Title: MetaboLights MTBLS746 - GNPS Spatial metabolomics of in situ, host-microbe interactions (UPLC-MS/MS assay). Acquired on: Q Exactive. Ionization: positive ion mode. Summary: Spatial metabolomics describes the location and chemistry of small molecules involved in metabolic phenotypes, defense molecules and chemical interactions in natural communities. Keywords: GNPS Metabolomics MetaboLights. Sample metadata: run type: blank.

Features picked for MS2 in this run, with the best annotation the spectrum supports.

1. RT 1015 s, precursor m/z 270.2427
81.070/127 C6H9+ (loss of C10H23NO2)
83.086/135 C6H11+ (loss of C10H21NO2)
95.086/444 C7H11+ (loss of C9H21NO2)
96.922/462
97.101/369 C7H13+ (loss of C9H19NO2)
109.102/317 C8H13+ (loss of C8H19NO2)
133.101/165 C10H13+ (loss of C6H19NO2)
151.148/127 C11H19+ (loss of C5H13NO2)
175.148/1000 C13H19+ (loss of C3H13NO2)
193.159/384 C13H21O+ (loss of C3H11NO)
-> Ion formula C16H32NO2+; adduct and structure open. Estimated probability 0.98.

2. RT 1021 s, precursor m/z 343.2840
57.071/181 C4H9+
71.086/230 C5H11+
83.050/126 C5H7O+
85.102/123 C6H13+
91.058/129
101.060/1000 C5H9O2+
111.044/907 C6H7O2+
129.055/681 C6H9O3+
147.065/175 C6H11O4+ (loss of C14H28)
240.232/596
-> Likely formula C20H38O4 ([M+H]+, ion C20H39O4+). Class: Fatty Acyls. Estimated probability 0.95.
Structure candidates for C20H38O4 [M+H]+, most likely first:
- 6-oxo-6-tetradecoxyhexanoic acid, CCCCCCCCCCCCCCOC(=O)CCCCC(=O)O: 0.45
- 6-(12-methyltridecoxy)-6-oxohexanoic acid, CC(C)CCCCCCCCCCCOC(=O)CCCCC(=O)O: 0.05
- other: 0.50

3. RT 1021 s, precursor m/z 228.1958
69.070/197 C5H9+ (loss of C8H17NO2)
81.070/302 C6H9+ (loss of C7H17NO2)
83.086/480 C6H11+ (loss of C7H15NO2)
93.070/171 C7H9+ (loss of C6H17NO2)
95.086/1000 C7H11+ (loss of C6H15NO2)
97.101/289 C7H13+ (loss of C6H13NO2)
109.101/822 C8H13+ (loss of C5H13NO2)
133.101/170 C10H13+ (loss of C3H13NO2)
175.148/725 C13H19+ (loss of 2 H2O + NH3)
193.159/258 C13H21O+ (loss of H2O + NH3)
-> Ion formula C13H26NO2+; adduct and structure open. Class: Fatty Acyls. Estimated probability 1.00.

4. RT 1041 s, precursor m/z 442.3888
57.071/681 C4H9+
71.086/1000 C5H11+
80.948/412
85.102/293 C6H13+
95.086/596 C7H11+
99.081/314 C6H11O+
113.096/510 C7H13O+
121.101/494 C9H13+
139.112/405 C9H15O+
277.216/448
-> Likely formula C26H48O4 ([M+NH4]+, ion C26H52NO4+). Estimated probability 0.97.

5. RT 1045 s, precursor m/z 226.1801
81.070/903 C6H9+ (loss of C7H15NO2)
83.086/381 C6H11+ (loss of C7H13NO2)
93.070/374 C7H9+ (loss of C6H15NO2)
95.086/831 C7H11+ (loss of C6H13NO2)
107.086/512 C8H11+ (loss of C5H13NO2)
131.086/324 C10H11+ (loss of C3H13NO2)
163.148/629 C12H19+ (loss of CH5NO2)
173.132/974 C13H17+ (loss of 2 H2O + NH3)
180.175/614 C12H22N+ (loss of CH2O2)
226.180/1000 C13H24NO2+ (precursor)
-> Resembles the [M+H-H2O]+ spectrum of Brassylic acid (O=C(O)CCCCCCCCCCCC(=O)O, m/z 227.1642); the precursor differs by +HN -O. That gives C13H24NO2+. Most simply O replaced by NH (such as acid to amide), position undetermined. Treat the relationship as a lead only.

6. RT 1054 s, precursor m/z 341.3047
57.034/219 C3H5O+
57.071/747 C4H9+
71.086/721 C5H11+
81.070/214 C6H9+
83.086/181 C6H11+
85.102/506 C6H13+
95.086/401 C7H11+
97.102/222 C7H13+
109.101/203 C8H13+
341.305/1000 C21H41O3+ (precursor)
-> Ion formula C21H41O3+; adduct and structure open. Class: Glycerolipids. Estimated probability 1.00.

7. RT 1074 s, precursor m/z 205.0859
57.071/105 C4H9+ (loss of C8H4O3)
71.061/101
87.045/42 C4H7O2+ (loss of C8H6O)
121.101/14
149.023/1000 C8H5O3+ (loss of C4H8)
149.132/14
167.034/14
-> Ion formula C12H13O3+; adduct and structure open. Estimated probability 1.00.

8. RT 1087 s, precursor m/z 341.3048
57.071/916 C4H9+
71.086/826 C5H11+
81.070/251 C6H9+
83.086/289 C6H11+
85.102/691 C6H13+
91.058/600
95.086/640 C7H11+
97.102/327 C7H13+
109.102/375 C8H13+
341.304/1000 C21H41O3+ (precursor)
-> Ion formula C21H41O3+; adduct and structure open. Class: Glycerolipids. Estimated probability 1.00.

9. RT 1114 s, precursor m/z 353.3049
55.055/147 C4H7+
57.071/201 C4H9+
71.086/179 C5H11+
80.948/217
83.050/180 C5H7O+
85.102/113 C6H13+
101.060/1000 C5H9O2+
111.044/825 C6H7O2+
129.055/458 C6H9O3+
147.065/74
-> Ion formula C22H41O3+; adduct and structure open. Class: Fatty Acyls. Estimated probability 0.97.

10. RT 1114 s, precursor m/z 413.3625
57.071/113 C4H9+
66.986/594
71.086/236 C5H11+
80.948/106
85.102/85 C6H13+
101.060/651 C5H9O2+
111.044/826 C6H7O2+
129.055/1000 C6H9O3+
147.065/302 C6H11O4+
380.979/64
-> Ion formula C25H49O4+; adduct and structure open. Class: Fatty Acyls. Estimated probability 0.98.

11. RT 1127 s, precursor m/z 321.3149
69.071/671 C5H9+
81.070/521 C6H9+
83.086/901 C6H11+
95.086/682 C7H11+
97.102/872 C7H13+
109.101/598 C8H13+
111.117/466 C8H15+
123.117/310 C9H15+ (loss of C13H26O)
303.304/538 C22H39+ (loss of H2O)
321.315/1000 C22H41O+ (precursor)
-> Ion formula C22H41O+; adduct and structure open. Class: Fatty Acyls. Estimated probability 1.00.

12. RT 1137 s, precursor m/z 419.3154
57.071/534 C4H9+
71.086/1000 C5H11+
85.102/504 C6H13+
107.049/98 C7H7O+
109.887/11
127.148/15
149.023/747 C8H5O3+
167.034/47 C8H7O4+
184.989/11
299.851/12
-> Level 4: C26H43O4+.

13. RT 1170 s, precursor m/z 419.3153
53.003/19
57.071/422 C4H9+
71.086/839 C5H11+
85.102/367 C6H13+
97.102/20
107.049/160 C7H7O+
149.023/1000 C8H5O3+
269.819/20
387.730/20
398.699/20
-> The ion is best explained as C26H43O4+.

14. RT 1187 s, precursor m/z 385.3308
57.071/198 C4H9+
71.086/185 C5H11+
85.102/79 C6H13+
87.045/785 C4H7O2+
95.086/71 C7H11+
97.101/59 C7H13+
101.060/207 C5H9O2+
111.044/233 C6H7O2+
115.039/1000 C5H7O3+
129.055/173 C6H9O3+
-> Likely formula C23H44O4 ([M+H]+, ion C23H45O4+). Class: Fatty Acyls. Estimated probability 0.99.

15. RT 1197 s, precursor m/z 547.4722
67.055/711 C5H7+
69.071/1000 C5H9+
81.070/849 C6H9+
83.086/889 C6H11+
95.086/682 C7H11+
97.102/770 C7H13+
109.101/415 C8H13+
121.102/518 C9H13+
135.117/643 C10H15+
149.133/249 C11H17+
-> Ion formula C35H63O4+; adduct and structure open. Estimated probability 0.99.

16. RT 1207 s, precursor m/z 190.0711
66.986/230
97.029/1000 C5H5O2+ (loss of C2H7NO3)
98.060/214 C5H8NO+ (loss of C2H4O4)
126.055/214 C6H8NO2+ (loss of CH2O2 + H2O)
127.039/47 C6H7O3+ (loss of CH5NO2)
142.050/49 C6H8NO3+ (loss of CH4O2)
144.065/352 C6H10NO3+ (loss of CH2O2)
154.050/366 C7H8NO3+ (loss of 2 H2O)
173.081/104
190.071/88 C7H12NO5+ (precursor)
-> Ion formula C7H12NO5+; adduct and structure open. Estimated probability 1.00.
Structure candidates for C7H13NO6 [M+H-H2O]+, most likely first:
- O=CNC1C(O)C(O)OC(CO)C1O: 0.08
- N-[2,4,5-trihydroxy-6-(hydroxymethyl)oxan-3-yl]formamide, O=CNC1C(O)OC(CO)C(O)C1O: 0.04
- other: 0.88

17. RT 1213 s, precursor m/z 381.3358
55.055/146 C4H7+
57.071/144 C4H9+
68.037/59
71.086/123 C5H11+
83.050/224 C5H7O+
85.102/87 C6H13+
101.060/1000 C5H9O2+
111.044/792 C6H7O2+
129.055/405 C6H9O3+
147.065/63
-> Ion formula probably C24H45O3+. Estimated probability 0.60.

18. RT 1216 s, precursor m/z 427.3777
57.071/248 C4H9+
71.086/381 C5H11+
95.086/235 C7H11+
109.101/108 C8H13+
111.044/185 C6H7O2+
121.029/261
121.101/117 C9H13+
139.112/302 C9H15O+
203.128/1000 C10H19O4+
324.325/362
-> Likely formula C26H50O4 ([M+H]+, ion C26H51O4+). Class: Fatty Acyls. Estimated probability 0.90.
Structure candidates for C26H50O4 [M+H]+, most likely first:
- bis (2ethylhexyl) sebacate, CCCCC(CC)COC(=O)CCCCCCCCC(=O)OCC(CC)CCCC: 0.30
- Dioctyl sebacate, CCCCCCCCOC(=O)CCCCCCCCC(=O)OCCCCCCCC: 0.15
- bis(6-methylheptyl) decanedioate, CC(C)CCCCCOC(=O)CCCCCCCCC(=O)OCCCCCC(C)C: 0.05
- bis(2,2,4-trimethylpentyl) decanedioate, CC(C)CC(C)(C)COC(=O)CCCCCCCCC(=O)OCC(C)(C)CC(C)C: 0.03
- other: 0.47

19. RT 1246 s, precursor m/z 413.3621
57.071/337 C4H9+
71.086/282 C5H11+
85.102/96
96.894/131
101.060/1000 C5H9O2+
111.044/818 C6H7O2+
125.096/187 C8H13O+
129.055/803 C6H9O3+
143.070/254
147.065/300 C6H11O4+
-> Level 3: related to the [M+H]+ ion of Di(2-ethylhexyl) adipate, CCCCC(CC)COC(=O)CCCCC(=O)OCC(CC)CCCC, with +C3H6 (+42.0470 Da). Formula C25H48O4, [M+H]+. The formula is firmer than the structure.

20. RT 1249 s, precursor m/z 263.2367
67.055/324 C5H7+ (loss of C13H24O)
81.070/535 C6H9+ (loss of C12H22O)
95.086/773 C7H11+ (loss of C11H20O)
109.101/539 C8H13+ (loss of C10H18O)
123.117/325 C9H15+ (loss of C9H16O)
133.101/325 C10H13+ (loss of C8H18O)
135.117/276 C10H15+ (loss of C8H16O)
147.117/248 C11H15+ (loss of C7H16O)
245.226/999 C18H29+ (loss of H2O)
263.237/1000 C18H31O+ (precursor)
-> Ion formula C18H31O+; adduct and structure open. Class: Fatty Acyls. Estimated probability 1.00.

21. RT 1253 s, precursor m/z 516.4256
57.071/578 C4H9+
71.086/150 C5H11+
81.070/130 C6H9+
85.102/102 C6H13+
95.086/139 C7H11+
109.102/127 C8H13+
127.112/945 C8H15O+
155.143/422 C10H19O+
327.253/510 C19H35O4+ (loss of C10H23NO2)
355.284/1000 C21H39O4+ (loss of C8H19NO2)
-> Likely formula C29H54O6 ([M+NH4]+, ion C29H58NO6+). Class: Glycerolipids. Estimated probability 0.99.

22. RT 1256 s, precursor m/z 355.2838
57.071/1000 C4H9+
71.086/381 C5H11+
81.070/257 C6H9+
85.102/232 C6H13+
91.058/376
95.086/296 C7H11+
127.112/544 C8H15O+
155.143/323 C10H19O+
285.009/302
355.283/167 C21H39O4+ (precursor)
-> Ion formula C21H39O4+; adduct and structure open. May be an in-source fragment. Estimated probability 0.98.

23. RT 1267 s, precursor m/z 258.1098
57.071/20
80.948/115
82.945/112
86.097/26
91.058/18
104.107/1000 C5H14NO+ (loss of C3H7O5P)
125.000/23
184.073/40 C5H15NO4P+ (loss of C3H6O2)
230.247/81
258.110/120 C8H21NO6P+ (precursor)
-> Ion formula C8H21NO6P+; adduct and structure open. Estimated probability 1.00.

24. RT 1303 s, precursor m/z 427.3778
57.071/323 C4H9+
71.086/414 C5H11+
101.060/1000 C5H9O2+
111.044/991 C6H7O2+
121.029/321
129.055/728 C6H9O3+
139.112/332 C9H15O+
147.065/358 C6H11O4+
203.128/797 C10H19O4+
324.326/416
-> Likely formula C26H50O4 ([M+H]+, ion C26H51O4+). Class: Fatty Acyls. Estimated probability 0.97.

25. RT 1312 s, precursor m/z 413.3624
57.071/276 C4H9+
71.086/284 C5H11+
80.948/113
85.102/227 C6H13+
87.045/719 C4H7O2+
101.024/124 C4H5O3+
101.060/232 C5H9O2+
111.044/573 C6H7O2+
115.039/1000 C5H7O3+
129.055/321 C6H9O3+
-> Likely formula C25H48O4 ([M+H]+, ion C25H49O4+). Estimated probability 0.99.

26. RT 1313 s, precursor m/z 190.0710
96.045/44 C5H6NO+ (loss of C2H6O4)
97.029/1000 C5H5O2+ (loss of C2H7NO3)
98.060/214 C5H8NO+ (loss of C2H4O4)
126.055/198 C6H8NO2+ (loss of CH2O2 + H2O)
137.060/40
142.050/52 C6H8NO3+ (loss of CH4O2)
144.066/392 C6H10NO3+ (loss of CH2O2)
154.050/368 C7H8NO3+ (loss of 2 H2O)
172.060/130 C7H10NO4+ (loss of H2O)
173.081/104
-> Ion formula C7H12NO5+; adduct and structure open. Estimated probability 1.00.
Structure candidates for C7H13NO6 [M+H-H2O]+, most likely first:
- O=CNC1C(O)C(O)OC(CO)C1O: 0.08
- N-[2,4,5-trihydroxy-6-(hydroxymethyl)oxan-3-yl]formamide, O=CNC1C(O)OC(CO)C(O)C1O: 0.04
- other: 0.88

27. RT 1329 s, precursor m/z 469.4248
57.071/77 C4H9+
71.086/103 C5H11+
83.050/110 C5H7O+
83.086/77 C6H11+
85.102/77 C6H13+
95.086/80 C7H11+
101.060/694 C5H9O2+
111.044/778 C6H7O2+
129.055/1000 C6H9O3+
147.065/344 C6H11O4+
-> Ion formula C29H57O4+; adduct and structure open. Class: Fatty Acyls. Estimated probability 0.96.

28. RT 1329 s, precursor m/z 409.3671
55.055/146 C4H7+
57.071/148 C4H9+
69.070/36
71.086/128 C5H11+
83.050/220 C5H7O+
85.102/83 C6H13+
101.060/1000 C5H9O2+
111.044/878 C6H7O2+
129.055/469 C6H9O3+
147.065/86
-> Ion formula probably C26H49O3+. Estimated probability 0.65.

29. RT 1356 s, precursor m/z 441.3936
55.055/171 C4H7+
57.071/182 C4H9+
71.086/143 C5H11+
83.050/113 C5H7O+
85.102/117 C6H13+
95.086/116 C7H11+
101.060/832 C5H9O2+
111.044/1000 C6H7O2+
129.055/819 C6H9O3+
147.065/220 C6H11O4+
-> Likely formula C27H52O4 ([M+H]+, ion C27H53O4+). Class: Fatty Acyls. Estimated probability 0.95.

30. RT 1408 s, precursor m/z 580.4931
57.071/331 C4H9+
80.948/92
107.086/127 C8H11+
149.096/428 C10H13O+
191.107/296 C12H15O2+
229.159/926 C16H21O+
247.169/708
257.153/374
275.164/1000 C17H23O3+
517.460/606
-> Likely formula C35H62O5 ([M+NH4]+, ion C35H66NO5+). Estimated probability 0.93.

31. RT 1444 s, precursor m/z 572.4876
57.071/145 C4H9+
67.055/47 C5H7+
71.086/293 C5H11+
81.070/211 C6H9+
85.102/168 C6H13+
95.086/243 C7H11+
137.132/86 C10H17+
155.143/777 C10H19O+
229.179/17
383.315/1000 C23H43O4+ (loss of C10H23NO2)
-> Level 3: TG 30:0 | C33H62O6 | [M+NH4]+. Sum composition; the individual chains are not resolved.

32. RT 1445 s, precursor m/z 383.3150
57.071/575 C4H9+
67.055/155 C5H7+
71.086/1000 C5H11+
81.070/634 C6H9+
85.102/627 C6H13+
95.086/679 C7H11+
137.132/185 C10H17+
155.143/778 C10H19O+
327.077/402
383.313/191 C23H43O4+ (precursor)
-> Ion formula C23H43O4+; adduct and structure open. Class: Glycerolipids. Estimated probability 1.00. May be an in-source fragment of 31.

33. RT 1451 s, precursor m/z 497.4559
55.055/83 C4H7+
57.071/221 C4H9+
71.086/146 C5H11+
83.050/84 C5H7O+
85.102/108 C6H13+
101.060/758 C5H9O2+
111.044/898 C6H7O2+
129.055/1000 C6H9O3+
147.065/333 C6H11O4+
441.209/78
-> Ion formula C31H61O4+; adduct and structure open. Class: Fatty Acyls. Estimated probability 0.95.

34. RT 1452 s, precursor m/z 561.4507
57.071/1000 C4H9+
179.107/78 C11H15O2+
189.127/79 C13H17O+
207.101/491 C12H15O3+
225.112/120 C12H17O4+
231.138/293 C15H19O2+
249.148/90 C15H21O3+
263.164/66 C16H23O3+
291.159/108 C17H23O4+
477.393/121 C30H53O4+ (loss of C5H8O)
-> Ion formula C35H61O5+; adduct and structure open. Estimated probability 0.98.

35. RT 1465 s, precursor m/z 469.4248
57.071/209 C4H9+
71.086/210 C5H11+
83.050/153 C5H7O+
83.086/210 C6H11+
97.102/149 C7H13+
101.060/907 C5H9O2+
111.044/1000 C6H7O2+
111.081/125 C7H11O+
129.055/766 C6H9O3+
147.065/261 C6H11O4+
-> Likely formula C29H56O4 ([M+H]+, ion C29H57O4+). Class: Fatty Acyls. Estimated probability 0.96.
Structure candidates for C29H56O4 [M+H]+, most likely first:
- 6-oxo-6-tricosoxyhexanoic acid, CCCCCCCCCCCCCCCCCCCCCCCOC(=O)CCCCC(=O)O: 0.10
- other: 0.90

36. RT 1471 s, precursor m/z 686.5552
57.071/208 C4H9+
71.086/217 C5H11+
95.086/236 C7H11+
111.044/236 C6H7O2+
129.055/226 C6H9O3+
185.081/673 C9H13O4+
285.242/228 C17H33O3+
413.289/288 C23H41O6+
441.321/323 C25H45O6+
523.472/1000 C33H63O4+ (loss of C6H13NO4)
-> Ion formula probably C39H76NO8+.

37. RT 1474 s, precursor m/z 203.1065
82.945/21
95.050/24 C6H7O+ (loss of C7H8O)
111.044/23 C6H7O2+ (loss of C7H8)
121.065/23 C8H9O+ (loss of C5H6O)
161.096/253 C11H13O+ (loss of C2H2O)
174.067/17
175.075/48 C11H11O2+ (loss of C2H4)
175.112/82 C12H15O+ (loss of CO)
185.096/117 C13H13O+ (loss of H2O)
203.107/1000 C13H15O2+ (precursor)
-> Ion formula C13H15O2+; adduct and structure open. Estimated probability 0.97.

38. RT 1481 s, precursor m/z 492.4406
57.071/89 C4H9+
71.086/81 C5H11+
80.948/158
82.945/83
107.049/1000 C7H7O+
149.060/700 C9H9O2+
163.112/120 C11H15O+
165.055/66 C9H9O3+
167.070/73 C9H11O3+
198.862/67
-> Likely formula C31H54O3 ([M+NH4]+, ion C31H58NO3+). Class: Fatty Acyls. Estimated probability 0.99.
Structure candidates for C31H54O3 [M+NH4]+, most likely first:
- octadecyl 3-(3-tert-butyl-4-hydroxyphenyl)propanoate, CCCCCCCCCCCCCCCCCCOC(=O)CCc1ccc(O)c(C(C)(C)C)c1: 0.15
- tetradecyl 3-(3,5-ditert-butyl-4-hydroxyphenyl)propanoate, CCCCCCCCCCCCCCOC(=O)CCc1cc(C(C)(C)C)c(O)c(C(C)(C)C)c1: 0.15
- other: 0.70
